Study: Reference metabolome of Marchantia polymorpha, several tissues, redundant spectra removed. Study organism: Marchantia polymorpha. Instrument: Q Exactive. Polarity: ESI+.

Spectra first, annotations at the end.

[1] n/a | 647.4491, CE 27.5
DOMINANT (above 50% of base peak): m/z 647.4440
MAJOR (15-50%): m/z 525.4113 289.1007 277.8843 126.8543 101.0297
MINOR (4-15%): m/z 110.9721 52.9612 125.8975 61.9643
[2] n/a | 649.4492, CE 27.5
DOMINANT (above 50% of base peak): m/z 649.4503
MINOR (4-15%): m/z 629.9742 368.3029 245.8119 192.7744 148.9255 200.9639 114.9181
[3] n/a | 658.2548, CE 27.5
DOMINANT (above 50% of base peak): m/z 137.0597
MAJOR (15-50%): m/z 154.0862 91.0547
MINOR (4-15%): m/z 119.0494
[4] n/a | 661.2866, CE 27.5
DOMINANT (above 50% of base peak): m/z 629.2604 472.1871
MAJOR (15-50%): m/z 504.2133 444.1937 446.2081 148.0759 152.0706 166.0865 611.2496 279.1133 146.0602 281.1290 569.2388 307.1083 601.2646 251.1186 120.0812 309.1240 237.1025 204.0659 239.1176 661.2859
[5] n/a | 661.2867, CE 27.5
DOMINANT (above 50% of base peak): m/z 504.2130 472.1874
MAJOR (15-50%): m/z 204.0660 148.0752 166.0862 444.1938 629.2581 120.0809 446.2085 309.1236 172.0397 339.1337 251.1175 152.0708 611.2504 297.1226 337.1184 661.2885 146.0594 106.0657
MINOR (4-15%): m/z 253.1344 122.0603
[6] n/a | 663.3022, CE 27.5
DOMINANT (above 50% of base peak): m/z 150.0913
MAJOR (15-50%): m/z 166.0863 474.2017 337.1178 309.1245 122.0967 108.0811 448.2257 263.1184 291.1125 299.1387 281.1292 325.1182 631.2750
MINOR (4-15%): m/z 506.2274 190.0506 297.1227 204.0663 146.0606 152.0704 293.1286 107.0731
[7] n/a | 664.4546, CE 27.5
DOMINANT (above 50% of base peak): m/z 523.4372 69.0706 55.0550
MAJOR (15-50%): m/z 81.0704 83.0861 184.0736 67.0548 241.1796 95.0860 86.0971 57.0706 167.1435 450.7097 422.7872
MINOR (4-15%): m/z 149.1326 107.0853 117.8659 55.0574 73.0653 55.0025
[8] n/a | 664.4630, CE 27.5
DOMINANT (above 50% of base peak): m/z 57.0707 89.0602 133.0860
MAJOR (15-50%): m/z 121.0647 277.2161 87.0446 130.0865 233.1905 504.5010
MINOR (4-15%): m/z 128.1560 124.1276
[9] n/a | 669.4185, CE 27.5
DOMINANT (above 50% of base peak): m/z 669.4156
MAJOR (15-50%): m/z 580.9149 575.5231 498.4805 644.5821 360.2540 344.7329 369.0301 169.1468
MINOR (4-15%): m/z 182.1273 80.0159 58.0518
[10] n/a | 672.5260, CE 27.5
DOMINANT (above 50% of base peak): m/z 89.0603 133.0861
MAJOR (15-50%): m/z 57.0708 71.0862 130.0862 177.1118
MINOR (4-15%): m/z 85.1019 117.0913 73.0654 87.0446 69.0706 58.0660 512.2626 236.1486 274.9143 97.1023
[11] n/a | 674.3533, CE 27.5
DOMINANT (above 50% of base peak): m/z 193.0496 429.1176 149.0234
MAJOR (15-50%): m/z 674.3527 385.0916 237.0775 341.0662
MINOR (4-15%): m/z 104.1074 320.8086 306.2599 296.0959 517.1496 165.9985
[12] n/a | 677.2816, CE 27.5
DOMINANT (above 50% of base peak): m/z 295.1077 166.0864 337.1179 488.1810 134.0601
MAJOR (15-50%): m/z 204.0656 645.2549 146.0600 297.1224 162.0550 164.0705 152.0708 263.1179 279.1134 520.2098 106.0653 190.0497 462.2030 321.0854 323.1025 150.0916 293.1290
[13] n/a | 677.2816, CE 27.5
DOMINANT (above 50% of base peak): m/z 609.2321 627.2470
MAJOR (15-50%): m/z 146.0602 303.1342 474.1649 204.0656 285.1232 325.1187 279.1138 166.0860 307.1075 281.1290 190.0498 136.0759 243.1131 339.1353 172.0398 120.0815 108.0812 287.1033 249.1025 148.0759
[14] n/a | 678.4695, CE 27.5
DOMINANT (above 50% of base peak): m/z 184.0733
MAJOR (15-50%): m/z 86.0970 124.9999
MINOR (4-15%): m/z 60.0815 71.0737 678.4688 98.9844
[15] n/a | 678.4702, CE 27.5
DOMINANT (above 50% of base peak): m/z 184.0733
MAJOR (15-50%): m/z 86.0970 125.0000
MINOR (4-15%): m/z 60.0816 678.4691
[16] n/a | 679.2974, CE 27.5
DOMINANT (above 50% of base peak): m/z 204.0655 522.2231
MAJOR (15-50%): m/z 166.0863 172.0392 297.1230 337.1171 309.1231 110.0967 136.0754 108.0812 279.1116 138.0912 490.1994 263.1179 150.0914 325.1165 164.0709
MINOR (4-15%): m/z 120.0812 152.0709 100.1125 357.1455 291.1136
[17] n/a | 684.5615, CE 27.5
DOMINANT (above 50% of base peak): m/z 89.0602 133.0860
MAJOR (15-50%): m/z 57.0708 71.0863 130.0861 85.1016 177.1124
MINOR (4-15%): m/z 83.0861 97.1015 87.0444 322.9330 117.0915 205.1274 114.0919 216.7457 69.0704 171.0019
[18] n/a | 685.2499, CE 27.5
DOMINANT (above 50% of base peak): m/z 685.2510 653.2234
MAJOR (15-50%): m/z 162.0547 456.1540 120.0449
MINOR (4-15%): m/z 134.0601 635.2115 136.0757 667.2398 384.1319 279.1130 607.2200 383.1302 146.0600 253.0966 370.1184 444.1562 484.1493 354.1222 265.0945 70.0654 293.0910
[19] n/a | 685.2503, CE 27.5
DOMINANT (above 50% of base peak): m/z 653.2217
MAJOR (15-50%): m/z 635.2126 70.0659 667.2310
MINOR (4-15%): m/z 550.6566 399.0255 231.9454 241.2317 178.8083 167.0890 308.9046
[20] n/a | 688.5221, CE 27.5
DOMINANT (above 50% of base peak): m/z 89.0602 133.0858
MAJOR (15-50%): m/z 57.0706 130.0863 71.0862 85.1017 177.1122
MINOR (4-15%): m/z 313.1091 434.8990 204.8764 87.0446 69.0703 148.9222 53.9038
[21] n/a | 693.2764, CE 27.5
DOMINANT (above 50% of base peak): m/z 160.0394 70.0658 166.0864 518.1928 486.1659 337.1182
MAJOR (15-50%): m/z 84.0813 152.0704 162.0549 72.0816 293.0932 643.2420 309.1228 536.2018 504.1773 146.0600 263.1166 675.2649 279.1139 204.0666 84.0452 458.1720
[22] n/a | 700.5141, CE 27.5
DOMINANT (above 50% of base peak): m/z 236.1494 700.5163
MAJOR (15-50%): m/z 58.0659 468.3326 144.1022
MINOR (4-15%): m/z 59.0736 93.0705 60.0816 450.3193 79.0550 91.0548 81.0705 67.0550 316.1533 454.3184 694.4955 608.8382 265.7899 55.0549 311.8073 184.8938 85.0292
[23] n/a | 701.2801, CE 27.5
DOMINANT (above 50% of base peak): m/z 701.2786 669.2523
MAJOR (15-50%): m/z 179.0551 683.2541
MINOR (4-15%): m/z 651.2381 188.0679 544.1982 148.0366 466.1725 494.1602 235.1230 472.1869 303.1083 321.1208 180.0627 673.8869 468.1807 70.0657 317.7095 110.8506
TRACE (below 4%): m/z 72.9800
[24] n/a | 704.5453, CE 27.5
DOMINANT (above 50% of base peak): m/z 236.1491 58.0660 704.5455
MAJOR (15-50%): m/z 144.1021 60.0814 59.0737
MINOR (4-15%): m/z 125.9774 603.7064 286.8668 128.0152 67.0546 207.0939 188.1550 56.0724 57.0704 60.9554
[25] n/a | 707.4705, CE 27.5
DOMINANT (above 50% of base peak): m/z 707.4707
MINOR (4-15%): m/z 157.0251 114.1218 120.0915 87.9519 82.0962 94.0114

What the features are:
1 (647.4491): Unassigned.
2 (649.4492): Unassigned.
3 (658.2548): Ion formula probably C26H44NO18+.
Assigned peaks: m/z 91.0547 C7H7+ | m/z 119.0494 C8H7O+ | m/z 137.0597 C8H9O2+ | m/z 154.0862 C8H12NO2+
4 (661.2866): Likely formula C35H40N4O9 ([M+H]+, ion C35H41N4O9+). Class: Tetrapyrroles and derivatives. Estimated probability 0.96.
Assigned peaks: m/z 120.0812 C8H10N+ | m/z 146.0602 C9H8NO+ | m/z 148.0759 C9H10NO+ | m/z 152.0706 C8H10NO2+ | m/z 166.0865 C9H12NO2+ | m/z 204.0659 C11H10NO3+ | m/z 237.1025 C15H13N2O+ | m/z 239.1176 C15H15N2O+ | m/z 251.1186 C16H15N2O+ | m/z 279.1133 C17H15N2O2+ | m/z 281.1290 C17H17N2O2+ | m/z 307.1083 C18H15N2O3+ | m/z 309.1240 C18H17N2O3+ | m/z 444.1937 C26H26N3O4+ | m/z 446.2081 C26H28N3O4+ | m/z 472.1871 C27H26N3O5+ (loss of C8H15NO4) | m/z 504.2133 C28H30N3O6+ (loss of C7H11NO3) | m/z 569.2388 C29H35N3O9+• | m/z 629.2604 C34H37N4O8+ (loss of CH4O) | m/z 661.2859 C35H41N4O9+ precursor
5 (661.2867): Likely formula C35H40N4O9 ([M+H]+, ion C35H41N4O9+). Class: Tetrapyrroles and derivatives.
Assigned peaks: m/z 106.0657 C7H8N+ | m/z 120.0809 C8H10N+ | m/z 122.0603 C7H8NO+ | m/z 146.0594 C7H6N4+• | m/z 148.0752 C9H10NO+ | m/z 152.0708 C8H10NO2+ | m/z 166.0862 C9H12NO2+ | m/z 172.0397 C10H6NO2+ | m/z 204.0660 C11H10NO3+ | m/z 253.1344 C16H17N2O+ | m/z 309.1236 C18H17N2O3+ | m/z 337.1184 C19H17N2O4+ | m/z 444.1938 C26H26N3O4+ | m/z 446.2085 C26H28N3O4+ | m/z 472.1874 C27H26N3O5+ (loss of C8H15NO4) | m/z 504.2130 C28H30N3O6+ (loss of C7H11NO3) | m/z 611.2504 C34H35N4O7+ (loss of CH6O2) | m/z 661.2885 C35H41N4O9+ precursor
6 (663.3022): Likely formula C35H42N4O9 ([M+H]+, ion C35H43N4O9+). Class: Tetrapyrroles and derivatives.
Assigned peaks: m/z 107.0731 C7H9N+• | m/z 108.0811 C7H10N+ | m/z 122.0967 C8H12N+ | m/z 146.0606 C9H8NO+ | m/z 150.0913 C9H12NO+ | m/z 152.0704 C8H10NO2+ | m/z 166.0863 C9H12NO2+ | m/z 190.0506 C10H8NO3+ | m/z 204.0663 C11H10NO3+ | m/z 263.1184 C17H15N2O+ | m/z 281.1292 C17H17N2O2+ | m/z 293.1286 C18H17N2O2+ | m/z 309.1245 C18H17N2O3+ | m/z 325.1182 C18H17N2O4+ | m/z 474.2017 C24H30N2O8+• | m/z 506.2274 C25H34N2O9+•
Structure candidates for C35H42N4O9 [M+H]+, most likely first: CCc1c(Cc2[nH]c3c(c2C)C(=O)C(C(=O)OC)C3c2[nH]c(CC3NC(=O)C(C(O)CO)=C3C)c(C)c2CCC(=O)O)[nH]c(C=O)c1C (in silico) (6%) | COC(=O)C1C(=O)c2c([nH]c(Cc3[nH]c(C=O)c(C)c3CCO)c2C)C1c1[nH]c(CC2NC(=O)C(CCO)=C2C)c(C)c1CCC(=O)O (in silico) (5%) | CC(=O)CCc1c(C2c3[nH]c(Cc4[nH]c(C=O)c(C)c4CCO)c(C)c3C(=O)C2C(=O)O)[nH]c(CC2NC(=O)C(C(O)CO)=C2C)c1C (3%) | other (86%)
7 (664.4546): The ion is C34H67NO9P+. Class: Glycerophospholipids.
Assigned peaks: m/z 55.0550 C4H7+ | m/z 57.0706 C4H9+ | m/z 67.0548 C5H7+ | m/z 69.0706 C5H9+ | m/z 73.0653 C4H9O+ | m/z 81.0704 C6H9+ | m/z 83.0861 C6H11+ | m/z 86.0971 C5H12N+ | m/z 95.0860 C7H11+ | m/z 107.0853 C8H11+ | m/z 149.1326 C11H17+ | m/z 167.1435 C11H19O+ | m/z 184.0736 C5H15NO4P+ | m/z 241.1796 C14H25O3+ | m/z 523.4372 C32H59O5+ (loss of C2H8NO4P)
8 (664.4630): The ion is C34H66NO11+. Class: Benzene and substituted derivatives. Estimated probability 0.95.
Assigned peaks: m/z 57.0707 C4H9+ | m/z 87.0446 C4H7O2+ | m/z 89.0602 C4H9O2+ | m/z 121.0647 C8H9O+ | m/z 133.0860 C6H13O3+ | m/z 233.1905 C16H25O+ | m/z 277.2161 C18H29O2+
9 (669.4185): No annotation.
10 (672.5260): The ion is C34H74NO11+. Class: Organooxygen compounds.
Assigned peaks: m/z 57.0708 C4H9+ | m/z 69.0706 C5H9+ | m/z 71.0862 C5H11+ | m/z 73.0654 C4H9O+ | m/z 85.1019 C6H13+ | m/z 87.0446 C4H7O2+ | m/z 89.0603 C4H9O2+ | m/z 97.1023 C7H13+ | m/z 117.0913 C6H13O2+ | m/z 133.0861 C6H13O3+ | m/z 177.1118 C8H17O4+
11 (674.3533): The ion is C36H52NO11+.
Assigned peaks: m/z 104.1074 C5H14NO+ | m/z 149.0234 C8H5O3+ | m/z 165.9985 C3H4NO7+ | m/z 193.0496 C10H9O4+ | m/z 341.0662 C18H13O7+ | m/z 674.3527 C36H52NO11+ precursor
12 (677.2816): Likely formula C35H40N4O10 ([M+H]+, ion C35H41N4O10+). Estimated probability 0.97.
Assigned peaks: m/z 106.0653 C7H8N+ | m/z 134.0601 C8H8NO+ | m/z 146.0600 C9H8NO+ | m/z 150.0916 C9H12NO+ | m/z 152.0708 C8H10NO2+ | m/z 162.0550 C9H8NO2+ | m/z 164.0705 C9H10NO2+ | m/z 166.0864 C9H12NO2+ | m/z 190.0497 C10H8NO3+ | m/z 204.0656 C11H10NO3+ | m/z 263.1179 C17H15N2O+ | m/z 279.1134 C17H15N2O2+ | m/z 293.1290 C18H17N2O2+ | m/z 295.1077 C17H15N2O3+ | m/z 297.1224 C14H19NO6+• | m/z 321.0854 C15H15NO7+• | m/z 323.1025 C18H15N2O4+ | m/z 462.2030 C26H28N3O5+ | m/z 488.1810 C24H28N2O9+• | m/z 520.2098 C28H30N3O7+ (loss of C7H11NO3)
Structure candidates for C35H40N4O10 [M+H]+, most likely first: CCc1c(Cc2[nH]c3c(c2C)C(=O)C(C(=O)OC)C3c2[nH]c(CC3NC(=O)C(C(O)CO)=C3C)c(C)c2CCC(=O)O)[nH]c(C=O)c1C=O (in silico) (15%) | other (85%)
13 (677.2816): Likely formula C35H40N4O10 ([M+H]+, ion C35H41N4O10+). Class: Tetrapyrroles and derivatives. Estimated probability 0.96.
Assigned peaks: m/z 108.0812 C7H10N+ | m/z 120.0815 C8H10N+ | m/z 136.0759 C8H10NO+ | m/z 146.0602 C9H8NO+ | m/z 148.0759 C9H10NO+ | m/z 166.0860 C9H12NO2+ | m/z 172.0398 C10H6NO2+ | m/z 190.0498 C10H8NO3+ | m/z 204.0656 C11H10NO3+ | m/z 243.1131 C14H15N2O2+ | m/z 249.1025 C16H13N2O+ | m/z 279.1138 C17H15N2O2+ | m/z 281.1290 C17H17N2O2+ | m/z 285.1232 C16H17N2O3+ | m/z 287.1033 C15H15N2O4+ | m/z 303.1342 C16H19N2O4+ | m/z 325.1187 C18H17N2O4+ | m/z 339.1353 C19H19N2O4+ | m/z 474.1649 C23H26N2O9+• | m/z 609.2321 C31H35N3O10+• | m/z 627.2470 C34H35N4O8+ (loss of CH6O2)
Structure candidates for C35H40N4O10 [M+H]+, most likely first: Ep-PxB-3, COC(=O)C1C(=O)c2c([nH]c(Cc3[nH]c(C=O)c(C)c3CCO)c2C)C1c1[nH]c(C=C2NC(=O)C(C(O)CO)=C2C)c(C)c1CCC(=O)O (in silico) (19%) | other (81%)
14 (678.4695): The ion is C35H69NO9P+. Estimated probability 0.98.
Assigned peaks: m/z 60.0815 C3H10N+ | m/z 86.0970 C5H12N+ | m/z 98.9844 H4O4P+ | m/z 124.9999 C2H6O4P+ | m/z 184.0733 C5H15NO4P+ | m/z 678.4688 C35H69NO9P+ precursor
15 (678.4702): The ion is C35H69NO9P+. Class: Glycerophospholipids.
Assigned peaks: m/z 60.0816 C3H10N+ | m/z 86.0970 C5H12N+ | m/z 125.0000 C2H6O4P+ | m/z 184.0733 C5H15NO4P+ | m/z 678.4691 C35H69NO9P+ precursor
16 (679.2974): Likely formula C35H42N4O10 ([M+H]+, ion C35H43N4O10+). Class: Tetrapyrroles and derivatives.
Assigned peaks: m/z 100.1125 C6H14N+ | m/z 108.0812 C7H10N+ | m/z 110.0967 C7H12N+ | m/z 120.0812 C8H10N+ | m/z 136.0754 C8H10NO+ | m/z 138.0912 C8H12NO+ | m/z 150.0914 C9H12NO+ | m/z 152.0709 C8H10NO2+ | m/z 164.0709 C9H10NO2+ | m/z 166.0863 C9H12NO2+ | m/z 172.0392 C10H6NO2+ | m/z 204.0655 C11H10NO3+ | m/z 263.1179 C17H15N2O+ | m/z 279.1116 C14H17NO5+• | m/z 291.1136 C18H15N2O2+ | m/z 325.1165 C15H19NO7+• | m/z 337.1171 C16H19NO7+• | m/z 357.1455 C19H21N2O5+ | m/z 490.1994 C27H28N3O6+ (loss of C8H15NO4) | m/z 522.2231 C25H34N2O10+•
Structure candidates for C35H42N4O10 [M+H]+, most likely first: Hv-NCC-1, COC(=O)C1C(=O)c2c([nH]c(Cc3[nH]c(C=O)c(C)c3CCO)c2C)C1c1[nH]c(CC2NC(=O)C(C(O)CO)=C2C)c(C)c1CCC(=O)O (48%) | other (52%)
17 (684.5615): The ion is C36H78NO10+. Class: Organooxygen compounds.
Assigned peaks: m/z 57.0708 C4H9+ | m/z 69.0704 C5H9+ | m/z 71.0863 C5H11+ | m/z 83.0861 C6H11+ | m/z 85.1016 C6H13+ | m/z 87.0444 C4H7O2+ | m/z 97.1015 C7H13+ | m/z 117.0915 C6H13O2+
18 (685.2499): Ion C35H32F3N8O4+; neutral C35H31F3N8O4, RDBE 23; structure open.
Assigned peaks: m/z 70.0654 C4H8N+ | m/z 134.0601 C8H8NO+ | m/z 136.0757 C8H10NO+ | m/z 146.0600 C9H8NO+ | m/z 354.1222 C20H15F3N3+ | m/z 607.2200 C33H26F3N8O+ (loss of C2H6O3) | m/z 635.2115 C34H27F2N7O4+• | m/z 653.2234 C34H28F3N8O3+ (loss of CH4O) | m/z 667.2398 C35H30F3N8O3+ (loss of H2O) | m/z 685.2510 C35H32F3N8O4+ precursor
19 (685.2503): Not annotated.
20 (688.5221): The ion is C34H74NO12+. Class: Organooxygen compounds.
Assigned peaks: m/z 57.0706 C4H9+ | m/z 69.0703 C5H9+ | m/z 71.0862 C5H11+ | m/z 85.1017 C6H13+ | m/z 87.0446 C4H7O2+ | m/z 89.0602 C4H9O2+ | m/z 133.0858 C6H13O3+ | m/z 177.1122 C8H17O4+
21 (693.2764): Ion C28H38FN10O10+; neutral C28H37FN10O10, RDBE 15; structure open.
Assigned peaks: m/z 70.0658 C4H8N+ | m/z 72.0816 C4H10N+ | m/z 84.0452 C4H6NO+ | m/z 84.0813 C5H10N+ | m/z 146.0600 C9H8NO+ | m/z 160.0394 C9H6NO2+ | m/z 162.0549 C9H8NO2+ | m/z 166.0864 C9H12NO2+ | m/z 518.1928 C21H25FN9O6+ (loss of C7H13NO4) | m/z 643.2420 C27H32FN10O8+ (loss of CH6O2) | m/z 675.2649 C28H36FN10O9+ (loss of H2O)
22 (700.5141): [M+H]+ of DGTS 32:6, C42H69NO7 (rule-based lipid annotation).
Assigned peaks: m/z 55.0549 C4H7+ | m/z 58.0659 C3H8N+ | m/z 67.0550 C5H7+ | m/z 79.0550 C6H7+ | m/z 81.0705 C6H9+ | m/z 85.0292 C4H5O2+ | m/z 91.0548 C7H7+ | m/z 93.0705 C7H9+ | m/z 144.1022 C7H14NO2+ | m/z 236.1494 C10H22NO5+ | m/z 454.3184 C25H44NO6+ | m/z 468.3326 C26H46NO6+ | m/z 700.5163 C42H70NO7+ precursor
23 (701.2801): Not annotated.
24 (704.5453): Fragments are those of a DGTS or DGTA betaine lipid. Mass fits DGTS 32:4, C42H73NO7, as [M+H]+.
Assigned peaks: m/z 57.0704 C4H9+ | m/z 58.0660 C3H8N+ | m/z 67.0546 C5H7+ | m/z 144.1021 C7H14NO2+ | m/z 236.1491 C10H22NO5+ | m/z 704.5455 C42H74NO7+ precursor
25 (707.4705): Unknown.
